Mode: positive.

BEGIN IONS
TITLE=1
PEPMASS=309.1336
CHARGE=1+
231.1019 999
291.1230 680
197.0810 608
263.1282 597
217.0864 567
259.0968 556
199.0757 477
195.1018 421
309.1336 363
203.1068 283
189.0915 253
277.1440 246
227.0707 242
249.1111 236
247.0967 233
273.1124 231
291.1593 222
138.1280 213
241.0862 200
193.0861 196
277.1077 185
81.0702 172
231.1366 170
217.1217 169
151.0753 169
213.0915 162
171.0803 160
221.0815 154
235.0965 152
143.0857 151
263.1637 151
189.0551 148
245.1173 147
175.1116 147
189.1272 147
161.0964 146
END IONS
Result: Likely formula C16H20O6 ([M+H]+, ion C16H21O6+). RT 7.3 min.
Structure candidates for C16H20O6 [M+H]+, most likely first: COC1=C(OC)C(=O)C(CCC2(C)CCC(=O)O2)=C(C)C1=O 30%; COC1=C(OC)C(=O)C(CC=C(C)CCC(=O)O)=C(C)C1=O 17%; COCC12C(=O)C(OC)=CC(=O)C1CC=C(C)C2CC(=O)O 9%; C=CCC1=C(C(C)(C)CC(=O)O)C(=O)C(OC)=C(OC)C1=O 4%; something else 40%
Peaks: 81.0702 C6H9+; 143.0857 C11H11+; 151.0753 C9H11O2+; 161.0964 C11H13O+; 171.0803 C12H11O+; 175.1116 C12H15O+; 189.0551 C11H9O3+; 189.0915 C12H13O2+; 189.1272 C13H17O+; 193.0861 C11H13O3+; 195.1018 C11H15O3+; 197.0810 C10H13O4+; 199.0757 C13H11O2+; 203.1068 C13H15O2+; 213.0915 C14H13O2+; 217.0864 C13H13O3+; 217.1217 C14H17O2+; 221.0815 C12H13O4+; 227.0707 C14H11O3+; 231.1019 C14H15O3+; 235.0965 C13H15O4+; 241.0862 C15H13O3+; 245.1173 C15H17O3+; 247.0967 C14H15O4+; 259.0968 C15H15O4+; 263.1282 C15H19O4+; 273.1124 C16H17O4+; 277.1077 C15H17O5+; 291.1230 C16H19O5+; 309.1336 C16H21O6+ (precursor)

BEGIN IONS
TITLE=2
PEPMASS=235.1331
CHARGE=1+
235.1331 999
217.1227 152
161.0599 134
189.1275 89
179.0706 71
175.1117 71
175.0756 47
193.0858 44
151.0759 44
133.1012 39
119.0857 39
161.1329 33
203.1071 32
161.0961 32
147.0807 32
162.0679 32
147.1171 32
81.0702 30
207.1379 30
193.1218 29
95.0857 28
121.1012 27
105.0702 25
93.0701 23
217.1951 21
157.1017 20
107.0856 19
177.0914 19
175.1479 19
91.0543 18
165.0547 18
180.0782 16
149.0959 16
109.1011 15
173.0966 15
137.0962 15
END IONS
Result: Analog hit: 8a-methyl-3,5-dimethylidene-dodecahydronaphtho[2,3-b]furan-2-one | C=C1C(=O)OC2CC3(C)CCCC(=C)C3CC12 | [M+H]+ | delta +1.9793 | +O -CH2. (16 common, 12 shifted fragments) That gives C14H18O3 ([M+H]+). Treat the relationship as a lead only. RT 9.5 min.
Peaks: 81.0702 C6H9+; 91.0543 C7H7+; 93.0701 C7H9+; 95.0857 C7H11+; 105.0702 C8H9+; 107.0856 C8H11+; 109.1011 C8H13+; 119.0857 C9H11+; 121.1012 C9H13+; 133.1012 C10H13+; 137.0962 C9H13O+; 147.0807 C10H11O+; 147.1171 C11H15+; 149.0959 C10H13O+; 151.0759 C9H11O2+; 157.1017 C12H13+; 161.0599 C10H9O2+; 161.0961 C11H13O+; 161.1329 C12H17+; 165.0547 C9H9O3+; 173.0966 C12H13O+; 175.0756 C11H11O2+; 177.0914 C11H13O2+; 179.0706 C10H11O3+; 189.1275 C13H17O+; 193.0858 C11H13O3+; 207.1379 C13H19O2+; 217.1227 C14H17O2+; 235.1331 C14H19O3+ (precursor)

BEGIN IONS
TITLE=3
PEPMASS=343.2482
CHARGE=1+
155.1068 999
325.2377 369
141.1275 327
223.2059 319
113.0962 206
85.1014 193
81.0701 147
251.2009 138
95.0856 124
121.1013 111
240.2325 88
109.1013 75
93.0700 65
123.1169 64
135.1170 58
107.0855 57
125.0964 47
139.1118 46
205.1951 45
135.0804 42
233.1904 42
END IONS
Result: The ion is C19H35O5+. RT 9.7 min.
Peaks: 81.0701 C6H9+; 85.1014 C6H13+; 93.0700 C7H9+; 95.0856 C7H11+; 107.0855 C8H11+; 109.1013 C8H13+; 113.0962 C7H13O+; 121.1013 C9H13+; 123.1169 C9H15+; 125.0964 C8H13O+; 135.0804 C9H11O+; 135.1170 C10H15+; 139.1118 C9H15O+; 141.1275 C9H17O+; 155.1068 C9H15O2+; 205.1951 C15H25+; 223.2059 C15H27O+; 233.1904 C16H25O+; 251.2009 C16H27O2+; 325.2377 C19H33O4+

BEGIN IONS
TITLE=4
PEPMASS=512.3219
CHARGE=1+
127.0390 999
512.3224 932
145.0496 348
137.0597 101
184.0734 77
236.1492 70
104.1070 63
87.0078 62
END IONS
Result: The ion is C27H46NO8+. RT 8.1 min.
Peaks: 87.0078 C3H3O3+; 104.1070 C5H14NO+; 127.0390 C6H7O3+; 137.0597 C8H9O2+; 145.0496 C6H9O4+; 236.1492 C10H22NO5+; 512.3224 C27H46NO8+ (precursor)

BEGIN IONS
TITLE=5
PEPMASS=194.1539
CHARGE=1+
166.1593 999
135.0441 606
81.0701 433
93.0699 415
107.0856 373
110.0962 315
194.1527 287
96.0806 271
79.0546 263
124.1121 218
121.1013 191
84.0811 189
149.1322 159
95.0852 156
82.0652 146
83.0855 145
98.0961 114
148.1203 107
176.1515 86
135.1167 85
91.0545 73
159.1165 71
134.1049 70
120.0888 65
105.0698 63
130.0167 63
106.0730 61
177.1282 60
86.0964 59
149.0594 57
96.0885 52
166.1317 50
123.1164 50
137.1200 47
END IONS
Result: The ion is C12H20NO+. RT 8.2 min.
Peaks: 79.0546 C6H7+; 81.0701 C6H9+; 82.0652 C5H8N+; 83.0855 C6H11+; 84.0811 C5H10N+; 86.0964 C5H12N+; 91.0545 C7H7+; 93.0699 C7H9+; 95.0852 C7H11+; 96.0806 C6H10N+; 98.0961 C6H12N+; 105.0698 C8H9+; 107.0856 C8H11+; 110.0962 C7H12N+; 121.1013 C9H13+; 123.1164 C9H15+; 124.1121 C8H14N+; 135.1167 C10H15+; 149.1322 C11H17+; 159.1165 C12H15+; 166.1593 C11H20N+; 177.1282 C12H17O+; 194.1527 C12H20NO+ (precursor)

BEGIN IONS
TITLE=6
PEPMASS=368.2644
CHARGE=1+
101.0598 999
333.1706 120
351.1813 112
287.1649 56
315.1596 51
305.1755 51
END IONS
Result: Likely formula C17H34O7 ([M+NH4]+, ion C17H38NO7+). RT 7.1 min.
Peaks: 101.0598 C5H9O2+

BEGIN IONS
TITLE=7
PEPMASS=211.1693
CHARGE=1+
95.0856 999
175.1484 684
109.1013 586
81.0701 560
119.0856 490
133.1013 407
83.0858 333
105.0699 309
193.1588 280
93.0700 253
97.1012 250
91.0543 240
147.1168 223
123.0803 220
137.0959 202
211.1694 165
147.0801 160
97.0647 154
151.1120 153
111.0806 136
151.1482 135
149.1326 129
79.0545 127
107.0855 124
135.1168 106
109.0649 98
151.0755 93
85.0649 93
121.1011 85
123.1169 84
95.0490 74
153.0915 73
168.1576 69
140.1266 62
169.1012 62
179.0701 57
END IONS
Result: The ion is C13H23O2+. RT 9.2 min.
Peaks: 79.0545 C6H7+; 81.0701 C6H9+; 83.0858 C6H11+; 85.0649 C5H9O+; 91.0543 C7H7+; 93.0700 C7H9+; 95.0490 C6H7O+; 95.0856 C7H11+; 97.0647 C6H9O+; 97.1012 C7H13+; 105.0699 C8H9+; 107.0855 C8H11+; 109.0649 C7H9O+; 109.1013 C8H13+; 111.0806 C7H11O+; 121.1011 C9H13+; 123.0803 C8H11O+; 123.1169 C9H15+; 133.1013 C10H13+; 135.1168 C10H15+; 137.0959 C9H13O+; 147.1168 C11H15+; 149.1326 C11H17+; 151.1120 C10H15O+; 151.1482 C11H19+; 153.0915 C9H13O2+; 175.1484 C13H19+; 193.1588 C13H21O+; 211.1694 C13H23O2+ (precursor)

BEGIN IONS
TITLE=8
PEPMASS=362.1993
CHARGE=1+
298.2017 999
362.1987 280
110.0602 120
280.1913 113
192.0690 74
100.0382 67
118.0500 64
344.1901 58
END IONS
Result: Level 4: C17H31NO5S | [M+H]+. RT 6.1 min.
Peaks: 110.0602 C6H8NO+; 118.0500 C4H8NO3+; 192.0690 C7H14NO3S+; 280.1913 C16H26NO3+; 298.2017 C16H28NO4+; 344.1901 C17H30NO4S+; 362.1987 C17H32NO5S+ (precursor)

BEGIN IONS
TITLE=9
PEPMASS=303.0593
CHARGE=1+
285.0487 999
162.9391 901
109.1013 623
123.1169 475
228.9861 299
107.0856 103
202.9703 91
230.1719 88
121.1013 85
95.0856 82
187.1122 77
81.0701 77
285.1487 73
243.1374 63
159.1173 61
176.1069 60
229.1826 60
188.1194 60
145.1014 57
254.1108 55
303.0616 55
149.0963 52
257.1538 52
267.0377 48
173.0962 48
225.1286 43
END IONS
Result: Likely formula C13H19BrO3 ([M+H]+, ion C13H20BrO3+). RT 7.7 min.
Peaks: 81.0701 C6H9+; 95.0856 C7H11+; 107.0856 C8H11+; 109.1013 C8H13+; 121.1013 C9H13+; 123.1169 C9H15+; 145.1014 C11H13+; 149.0963 C10H13O+; 159.1173 C12H15+; 162.9391 C4H4BrO2+; 173.0962 C12H13O+; 187.1122 C13H15O+; 202.9703 C7H8BrO2+; 228.9861 C9H10BrO2+; 267.0377 C13H16BrO+; 285.0487 C13H18BrO2+; 303.0616 C13H20BrO3+ (precursor)

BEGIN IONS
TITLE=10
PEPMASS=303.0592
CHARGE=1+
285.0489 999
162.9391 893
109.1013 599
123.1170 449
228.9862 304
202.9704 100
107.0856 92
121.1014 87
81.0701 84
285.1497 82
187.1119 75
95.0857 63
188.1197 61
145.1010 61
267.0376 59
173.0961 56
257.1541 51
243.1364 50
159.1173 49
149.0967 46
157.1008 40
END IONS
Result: Likely formula C13H19BrO3 ([M+H]+, ion C13H20BrO3+). RT 6.6 min.
Peaks: 81.0701 C6H9+; 95.0857 C7H11+; 107.0856 C8H11+; 109.1013 C8H13+; 121.1014 C9H13+; 123.1170 C9H15+; 145.1010 C11H13+; 149.0967 C10H13O+; 157.1008 C12H13+; 159.1173 C12H15+; 162.9391 C4H4BrO2+; 173.0961 C12H13O+; 187.1119 C13H15O+; 202.9704 C7H8BrO2+; 228.9862 C9H10BrO2+; 267.0376 C13H16BrO+; 285.0489 C13H18BrO2+

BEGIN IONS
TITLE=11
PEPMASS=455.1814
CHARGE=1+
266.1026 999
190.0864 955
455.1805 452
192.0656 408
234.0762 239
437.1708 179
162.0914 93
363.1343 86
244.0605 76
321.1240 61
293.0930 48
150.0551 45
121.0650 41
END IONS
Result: Level 4: C24H26N2O7 | [M+H]+. RT 7.0 min.
Peaks: 121.0650 C8H9O+; 150.0551 C8H8NO2+; 162.0914 C10H12NO+; 190.0864 C11H12NO2+; 192.0656 C10H10NO3+; 234.0762 C12H12NO4+; 244.0605 C13H10NO4+; 266.1026 C13H16NO5+; 293.0930 C17H13N2O3+; 321.1240 C19H17N2O3+; 363.1343 C21H19N2O4+; 437.1708 C24H25N2O6+; 455.1805 C24H27N2O7+ (precursor)

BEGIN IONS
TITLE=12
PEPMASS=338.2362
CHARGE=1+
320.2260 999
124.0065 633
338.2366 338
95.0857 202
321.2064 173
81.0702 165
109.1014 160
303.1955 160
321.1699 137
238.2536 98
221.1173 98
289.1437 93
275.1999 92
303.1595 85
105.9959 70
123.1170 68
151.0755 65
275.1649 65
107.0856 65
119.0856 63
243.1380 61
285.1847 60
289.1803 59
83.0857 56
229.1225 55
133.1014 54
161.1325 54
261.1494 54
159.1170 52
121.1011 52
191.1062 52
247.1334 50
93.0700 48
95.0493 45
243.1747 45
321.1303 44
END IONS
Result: Likely formula C16H35NO4S ([M+H]+, ion C16H36NO4S+). RT 9.3 min.
Structure candidates for C16H35NO4S [M+H]+, most likely first: CCCCCCCCCCCCCC(O)C(N)CS(=O)(=O)O (in silico) 12%; something else 88%
Peaks: 81.0702 C6H9+; 83.0857 C6H11+; 93.0700 C7H9+; 95.0493 C6H7O+; 95.0857 C7H11+; 105.9959 C2H4NO2S+; 107.0856 C8H11+; 109.1014 C8H13+; 119.0856 C9H11+; 121.1011 C9H13+; 123.1170 C9H15+; 124.0065 C2H6NO3S+; 133.1014 C10H13+; 151.0755 C9H11O2+; 159.1170 C12H15+; 161.1325 C12H17+; 238.2536 C16H32N+; 320.2260 C16H34NO3S+; 338.2366 C16H36NO4S+ (precursor)

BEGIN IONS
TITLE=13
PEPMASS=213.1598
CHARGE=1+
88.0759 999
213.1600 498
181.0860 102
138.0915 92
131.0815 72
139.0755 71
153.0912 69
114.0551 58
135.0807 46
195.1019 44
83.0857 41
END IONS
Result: Likely formula C11H20N2O2 ([M+H]+, ion C11H21N2O2+). RT 5.4 min.
Structure candidates for C11H20N2O2 [M+H]+, most likely first: N-cyclohexylmorpholine-4-carboxamide, O=C(NC1CCCCC1)N1CCOCC1 49%; something else 51%
Peaks: 83.0857 C6H11+; 88.0759 C4H10NO+; 114.0551 C5H8NO2+; 131.0815 C5H11N2O2+; 135.0807 C9H11O+; 138.0915 C8H12NO+; 139.0755 C8H11O2+; 153.0912 C9H13O2+; 213.1600 C11H21N2O2+ (precursor)

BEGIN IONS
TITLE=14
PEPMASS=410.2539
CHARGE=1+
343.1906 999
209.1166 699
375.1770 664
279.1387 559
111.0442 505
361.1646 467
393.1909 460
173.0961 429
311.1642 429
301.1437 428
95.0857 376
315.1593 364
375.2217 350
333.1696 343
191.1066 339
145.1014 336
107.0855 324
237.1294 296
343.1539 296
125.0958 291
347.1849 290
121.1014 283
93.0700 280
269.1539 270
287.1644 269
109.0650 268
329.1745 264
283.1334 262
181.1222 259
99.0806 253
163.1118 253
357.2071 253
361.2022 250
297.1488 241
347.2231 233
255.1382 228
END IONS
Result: Likely formula C22H32O6 ([M+NH4]+, ion C22H36NO6+). RT 8.6 min.
Peaks: 93.0700 C7H9+; 95.0857 C7H11+; 99.0806 C6H11O+; 107.0855 C8H11+; 109.0650 C7H9O+; 111.0442 C6H7O2+; 121.1014 C9H13+; 125.0958 C8H13O+; 145.1014 C11H13+; 163.1118 C11H15O+; 173.0961 C12H13O+; 181.1222 C11H17O2+; 191.1066 C12H15O2+; 209.1166 C12H17O3+; 279.1387 C19H19O2+; 297.1488 C19H21O3+; 311.1642 C20H23O3+; 315.1593 C19H23O4+; 329.1745 C20H25O4+; 333.1696 C19H25O5+; 343.1906 C21H27O4+; 347.1849 C20H27O5+; 347.2231 C21H31O4+; 357.2071 C22H29O4+; 361.2022 C21H29O5+

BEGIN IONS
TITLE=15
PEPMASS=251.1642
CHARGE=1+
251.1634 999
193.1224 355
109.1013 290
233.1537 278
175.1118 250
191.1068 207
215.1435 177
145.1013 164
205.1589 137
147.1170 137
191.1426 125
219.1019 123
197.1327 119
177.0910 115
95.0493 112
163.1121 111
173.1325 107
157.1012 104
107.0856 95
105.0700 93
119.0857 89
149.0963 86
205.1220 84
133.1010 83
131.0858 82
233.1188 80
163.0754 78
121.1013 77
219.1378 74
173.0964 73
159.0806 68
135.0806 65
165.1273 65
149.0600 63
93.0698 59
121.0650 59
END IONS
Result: Level 3: related to the [M+H-H2O]+ ion of artemisinin, CC1CCC2C(C)C(=O)OC3OC4(C)CCC1C32OO4, with +H2 -O (-13.9793 Da). 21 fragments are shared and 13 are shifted. Ion formula C15H23O3+. The scaffold is a hypothesis. RT 8.1 min.
Peaks: 93.0698 C7H9+; 95.0493 C6H7O+; 105.0700 C8H9+; 107.0856 C8H11+; 109.1013 C8H13+; 119.0857 C9H11+; 121.0650 C8H9O+; 121.1013 C9H13+; 131.0858 C10H11+; 133.1010 C10H13+; 135.0806 C9H11O+; 145.1013 C11H13+; 147.1170 C11H15+; 149.0963 C10H13O+; 163.1121 C11H15O+; 165.1273 C11H17O+; 173.0964 C12H13O+; 173.1325 C13H17+; 175.1118 C12H15O+; 177.0910 C11H13O2+; 191.1068 C12H15O2+; 191.1426 C13H19O+; 193.1224 C12H17O2+; 197.1327 C15H17+; 205.1220 C13H17O2+; 205.1589 C14H21O+; 215.1435 C15H19O+; 219.1378 C14H19O2+; 233.1537 C15H21O2+; 251.1634 C15H23O3+ (precursor)

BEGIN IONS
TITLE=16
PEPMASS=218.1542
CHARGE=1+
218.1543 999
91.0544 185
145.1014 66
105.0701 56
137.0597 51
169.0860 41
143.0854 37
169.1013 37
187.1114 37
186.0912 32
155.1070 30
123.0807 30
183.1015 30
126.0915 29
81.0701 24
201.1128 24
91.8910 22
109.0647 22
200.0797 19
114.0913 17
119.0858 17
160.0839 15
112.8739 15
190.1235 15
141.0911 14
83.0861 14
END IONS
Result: The ion is C14H20NO+. RT 7.5 min.
Peaks: 81.0701 C6H9+; 83.0861 C6H11+; 91.0544 C7H7+; 105.0701 C8H9+; 109.0647 C7H9O+; 114.0913 C6H12NO+; 119.0858 C9H11+; 123.0807 C8H11O+; 126.0915 C7H12NO+; 143.0854 C11H11+; 145.1014 C11H13+; 169.1013 C13H13+; 187.1114 C13H15O+; 190.1235 C12H16NO+; 218.1543 C14H20NO+ (precursor)

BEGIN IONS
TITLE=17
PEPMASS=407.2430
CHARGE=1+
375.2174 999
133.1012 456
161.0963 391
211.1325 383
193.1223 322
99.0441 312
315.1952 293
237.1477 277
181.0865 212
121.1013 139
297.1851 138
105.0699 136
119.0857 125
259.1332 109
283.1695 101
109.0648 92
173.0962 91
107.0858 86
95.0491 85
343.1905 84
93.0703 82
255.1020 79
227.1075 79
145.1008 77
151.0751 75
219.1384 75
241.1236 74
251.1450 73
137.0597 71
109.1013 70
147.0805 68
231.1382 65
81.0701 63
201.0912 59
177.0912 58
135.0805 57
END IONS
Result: Likely formula C23H34O6 ([M+H]+, ion C23H35O6+). RT 7.7 min.
Peaks: 81.0701 C6H9+; 93.0703 C7H9+; 95.0491 C6H7O+; 99.0441 C5H7O2+; 105.0699 C8H9+; 107.0858 C8H11+; 109.0648 C7H9O+; 109.1013 C8H13+; 119.0857 C9H11+; 121.1013 C9H13+; 133.1012 C10H13+; 135.0805 C9H11O+; 137.0597 C8H9O2+; 145.1008 C11H13+; 147.0805 C10H11O+; 151.0751 C9H11O2+; 161.0963 C11H13O+; 173.0962 C12H13O+; 177.0912 C11H13O2+; 181.0865 C10H13O3+; 193.1223 C12H17O2+; 201.0912 C13H13O2+; 211.1325 C12H19O3+; 219.1384 C14H19O2+; 231.1382 C15H19O2+; 259.1332 C16H19O3+; 297.1851 C20H25O2+; 315.1952 C20H27O3+; 343.1905 C21H27O4+; 375.2174 C22H31O5+

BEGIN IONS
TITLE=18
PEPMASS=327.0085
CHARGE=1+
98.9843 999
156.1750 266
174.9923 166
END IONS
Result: The ion is C9H19Cl3O4P+. RT 9.3 min.

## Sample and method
Source given for the study: Ocean Environmental Samples
MS platform: Q Exactive
This injection: method: Q Exactive LC-MS
Data set: 220420 PlumesBlooms EnvMetabOrbi
MassIVE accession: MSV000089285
